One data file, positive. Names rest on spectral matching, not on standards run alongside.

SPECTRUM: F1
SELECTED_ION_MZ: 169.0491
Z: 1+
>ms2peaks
(43.0216,8),
(55.0192,8) "C3H3O+",
(55.0560,11),
(56.9690,8),
(65.0394,7) "C5H5+",
(67.0570,11),
(68.9980,56) "C3HO2+",
(77.0398,19) "C6H5+ (loss of C2H4O4)",
(79.0518,8),
(81.0706,8) "C6H9+ (loss of C2O4)",
(83.9766,8),
(86.9728,18),
(91.0551,15) "C7H7+ (loss of CH2O4)",
(93.0690,7),
(97.0297,12) "C5H5O2+ (loss of C3H4O2)",
(97.0635,8) "C6H9O+ (loss of C2O3)",
(109.0284,13) "C6H5O2+ (loss of C2H4O2)",
(111.0079,100) "C5H3O3+ (loss of C3H6O)",
(115.0549,14),
(126.0315,56),
(141.0542,95) "C7H9O3+ (loss of CO)",
(169.0526,22)
Interpretation: Ion C8H9O4+, likely [M+H]+ of C8H8O4; structure open. tR 2.3 min.
Candidates for C8H8O4 [M+H]+, with the chance of each: 14% Citreopyrone C, COc1cc(=O)oc(C=O)c1C | 7% (2-hydroxy-4-methoxyphenyl) formate, COc1ccc(OC=O)c(O)c1 | 5% (4-methoxy-6-oxocyclohexa-1,3-dien-1-yl) formate, COC1=CC=C(OC=O)C(=O)C1 | 74% none of these

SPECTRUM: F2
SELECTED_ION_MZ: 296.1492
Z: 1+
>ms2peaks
(115.0542,11) "C9H7+",
(128.0629,12),
(129.0687,12) "C10H9+",
(145.0999,14),
(149.0233,22) "C8H5O3+",
(154.0798,16),
(155.0843,14),
(157.0639,24) "C11H9O+",
(169.1002,11) "C13H13+",
(172.0869,15),
(173.0958,25) "C12H13O+",
(183.0810,14) "C13H11O+",
(185.0575,20),
(197.0937,23),
(199.1100,23),
(201.0934,33) "C13H13O2+ (loss of C2H9NO3)",
(215.1057,100) "C14H15O2+ (loss of CH7NO3)",
(219.1030,14) "C13H15O3+ (loss of C2H7NO2)",
(225.0905,19) "C15H13O2+ (loss of H9NO3)",
(233.1200,13) "C14H17O3+ (loss of CH5NO2)",
(243.1040,65) "C15H15O3+ (loss of 2 H2O + NH3)",
(261.1129,25) "C15H17O4+ (loss of H2O + NH3)"
Interpretation: Ion C15H22NO5+, likely [M+NH4]+ of C15H18O5; structure open. tR 2.6 min.

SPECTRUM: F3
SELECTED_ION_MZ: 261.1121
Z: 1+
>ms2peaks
(77.0383,23) "C6H5+",
(84.9609,27),
(91.0554,24) "C7H7+",
(105.0728,18),
(115.0549,37) "C9H7+",
(127.0529,32),
(128.0624,69),
(129.0703,38) "C10H9+",
(141.9583,29),
(145.0637,26) "C10H9O+",
(153.0718,27) "C12H9+",
(155.0871,38) "C12H11+",
(157.0638,47) "C11H9O+",
(159.0807,20) "C11H11O+",
(160.9902,21),
(165.0693,25) "C13H9+ (loss of C2H8O4)",
(173.0973,34) "C12H13O+ (loss of C3H4O3)",
(175.0774,29) "C11H11O2+ (loss of C4H6O2)",
(185.0566,26),
(215.1067,100) "C14H15O2+ (loss of CH2O2)",
(217.0515,19) "C12H9O4+ (loss of C3H8)",
(261.1105,23) "C15H17O4+ (precursor)"
Interpretation: The ion is C15H17O4+. tR 2.6 min.

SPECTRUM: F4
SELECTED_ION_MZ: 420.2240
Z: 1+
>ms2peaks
(119.0858,52) "C9H11+",
(133.1012,5) "C10H13+",
(159.1167,8) "C12H15+",
(161.1329,55) "C12H17+",
(177.1287,18) "C12H17O+",
(205.1225,100) "C13H17O2+",
(223.1336,23) "C13H19O3+"
Interpretation: Ion C19H34NO9+, likely [M+NH4]+ of C19H30O9; structure open. tR 2.8 min.

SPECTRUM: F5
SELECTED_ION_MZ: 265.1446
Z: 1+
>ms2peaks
(79.0541,40) "C6H7+",
(81.0711,22) "C6H9+",
(91.0563,29),
(105.0698,42) "C8H9+",
(107.0880,32),
(109.0624,22),
(115.0534,26) "C9H7+",
(117.0742,20),
(121.0637,20) "C8H9O+",
(128.0678,28),
(129.0694,16) "C10H9+",
(131.0858,42) "C10H11+",
(135.0808,32) "C9H11O+",
(142.0779,35),
(145.1011,28) "C11H13+",
(159.1168,58) "C12H15+",
(167.0827,24),
(168.0897,16),
(183.1186,58) "C14H15+ (loss of CH6O4)",
(201.1263,100) "C14H17O+ (loss of CH2O2 + H2O)",
(219.1478,41),
(265.1460,40) "C15H21O4+ (precursor)"
Interpretation: The ion is C15H21O4+. tR 2.9 min.
Candidates, with the chance of each: 4% C=C1C(=O)OC2C1CCC(C)C(CCC(=O)O)C2(C)O as [M+H-H2O]+ | 4% Coronopilin, C=C1C(=O)OC2C1CCC(C)C1(O)CCC(=O)C21C as [M+H]+ | 3% C=C1C(=O)OC2C(=C)C(CCC(=O)O)C(C)CCC12 as [M+H]+ | 89% none of these

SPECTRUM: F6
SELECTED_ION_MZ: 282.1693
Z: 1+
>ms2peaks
(46.0678,18),
(81.0724,21),
(91.0552,32) "C7H7+",
(119.0854,17) "C9H11+",
(135.0855,21),
(143.0864,18) "C11H11+",
(149.0909,16),
(153.0684,22),
(155.0854,16) "C12H11+",
(157.1074,19),
(159.1198,27),
(173.1316,17) "C13H17+",
(177.1283,58) "C12H17O+",
(183.1189,69) "C14H15+ (loss of CH9NO4)",
(187.1094,21),
(201.1275,100) "C14H17O+ (loss of CH7NO3)",
(203.1089,33) "C13H15O2+ (loss of C2H9NO2)",
(211.1098,17),
(219.1447,23),
(229.1261,54),
(247.1356,24) "C15H19O3+ (loss of H2O + NH3)",
(249.9873,16)
Interpretation: The ion is C15H24NO4+. Likely class: Prenol lipids. tR 2.9 min.

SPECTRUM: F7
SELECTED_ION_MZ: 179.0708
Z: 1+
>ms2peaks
(55.0210,14),
(65.0404,27),
(77.0393,38) "C6H5+",
(79.0558,35) "C6H7+",
(89.0406,15),
(90.0486,14),
(91.0541,100) "C7H7+ (loss of C3H4O3)",
(95.0511,8),
(105.0688,18) "C8H9+ (loss of C2H2O3)",
(107.0483,22) "C7H7O+ (loss of C3H4O2)",
(115.0544,13) "C9H7+ (loss of CH2O2 + H2O)",
(118.0420,20),
(119.0502,41) "C8H7O+ (loss of C2H4O2)",
(133.0663,14) "C9H9O+ (loss of CH2O2)",
(133.1005,7),
(135.0432,10) "C8H7O2+ (loss of C2H4O)",
(136.0201,10),
(136.0520,26),
(146.0370,25),
(147.0428,41),
(161.0585,23),
(179.0682,27)
Interpretation: Ion C10H11O3+, likely [M+H]+ of C10H10O3; structure open. tR 3.1 min.
Candidates for C10H10O3 [M+H]+, with the chance of each: 12% Coniferyl aldehyde, COc1cc(C=CC=O)ccc1O | 8% 3-(3-hydroxy-4-methoxyphenyl)prop-2-enal, COc1ccc(C=CC=O)cc1O | 3% 7-methoxy-2H-chromen-8-ol, COc1ccc2c(c1O)OCC=C2 | 77% none of these

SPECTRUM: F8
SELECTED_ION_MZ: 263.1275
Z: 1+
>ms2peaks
(69.0343,23),
(79.0558,25),
(91.0549,58) "C7H7+",
(105.0716,32) "C8H9+",
(119.0852,49) "C9H11+",
(127.0556,31) "C10H7+",
(128.0634,56),
(129.0711,48) "C10H9+",
(131.0872,24) "C10H11+",
(137.1090,27),
(141.0701,53) "C11H9+",
(142.0810,31),
(143.0850,53) "C11H11+",
(147.0801,51) "C10H11O+",
(156.0936,33),
(171.0803,100) "C12H11O+ (loss of C3H8O3)",
(171.1189,49) "C13H15+ (loss of C2H4O4)",
(172.0901,47),
(175.1100,24),
(184.0920,33),
(199.1088,36),
(263.1270,99) "C15H19O4+ (precursor)"
Interpretation: Level 3: C15H18O4 | [M+H]+ | CC1=C2C(=O)CC(C)=C2C2OC(=O)C(C)C2C(O)C1 or isomer. tR 3.2 min.

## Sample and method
Source given for the study: unidentified soil organisms
Acquired on: TripleTOF 5600
Sample: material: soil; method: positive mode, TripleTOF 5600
Dataset: Nitrogen deposition soil samples
Tags: untargeted soil metabolomics
MassIVE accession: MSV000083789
